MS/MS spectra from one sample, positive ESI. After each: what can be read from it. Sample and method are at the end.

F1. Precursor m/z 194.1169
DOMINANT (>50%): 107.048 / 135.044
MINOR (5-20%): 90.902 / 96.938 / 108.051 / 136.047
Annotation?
Composition C11H16NO2+; not identified further. Retention 3.9 min.
Chance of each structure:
- (4-carboxyphenyl)methyl-trimethylazanium, C[N+](C)(C)Cc1ccc(C(=O)O)cc1 as [M]+ 0.14
- 2-phenyl-2-(trimethylazaniumyl)acetate, C[N+](C)(C)C(C(=O)[O-])c1ccccc1 as [M+H]+ 0.03
- C[N+](C)(C)CC(=O)c1ccc(O)cc1 as [M]+ (in silico) 0.03
- something else 0.80
Annotated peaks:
- m/z 107.048 C7H7O+ (loss of C4H9NO)
- m/z 135.044 C8H7O2+ (loss of C3H9N)

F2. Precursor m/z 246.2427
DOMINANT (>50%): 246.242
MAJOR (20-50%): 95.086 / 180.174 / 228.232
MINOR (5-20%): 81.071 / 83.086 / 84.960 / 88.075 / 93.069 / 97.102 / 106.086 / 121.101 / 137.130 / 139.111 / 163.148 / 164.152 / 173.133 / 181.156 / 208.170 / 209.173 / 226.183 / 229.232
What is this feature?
Composition C14H32NO2+; not identified further. Retention 4.6 min.
Annotated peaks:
- m/z 81.071 C6H9+
- m/z 83.086 C6H11+
- m/z 93.069 C7H9+
- m/z 95.086 C7H11+
- m/z 97.102 C7H13+
- m/z 121.101 C9H13+
- m/z 180.174 C12H22N+ (loss of C2H10O2)
- m/z 228.232 C14H30NO+ (loss of H2O)
- m/z 246.242 C14H32NO2+ precursor

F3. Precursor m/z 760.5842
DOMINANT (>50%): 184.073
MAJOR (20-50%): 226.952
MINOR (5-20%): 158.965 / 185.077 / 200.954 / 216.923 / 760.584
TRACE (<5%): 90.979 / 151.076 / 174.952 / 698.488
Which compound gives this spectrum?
[M+H]+ of PC 34:1, C42H82NO8P (rule-based lipid annotation). Retention 8.8 min.
Annotated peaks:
- m/z 184.073 C5H15NO4P+
- m/z 760.584 C42H83NO8P+ precursor

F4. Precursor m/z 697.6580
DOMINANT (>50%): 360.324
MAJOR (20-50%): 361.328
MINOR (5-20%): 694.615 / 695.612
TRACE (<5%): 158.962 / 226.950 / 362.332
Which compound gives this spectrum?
Composition C44H86N2NaO2+; not identified further. Retention 9.3 min.

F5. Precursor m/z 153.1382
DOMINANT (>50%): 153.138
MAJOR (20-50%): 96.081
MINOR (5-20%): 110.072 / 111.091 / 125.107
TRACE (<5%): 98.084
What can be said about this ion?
Composition C9H17N2+; not identified further. Retention 9.4 min.
Annotated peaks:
- m/z 96.081 C6H10N+ (loss of C3H7N)
- m/z 111.091 C6H11N2+ (loss of C3H6)
- m/z 125.107 C7H13N2+ (loss of C2H4)
- m/z 153.138 C9H17N2+ precursor

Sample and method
Instrument: maXis
Method: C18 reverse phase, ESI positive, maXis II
Run type: blank
Dataset: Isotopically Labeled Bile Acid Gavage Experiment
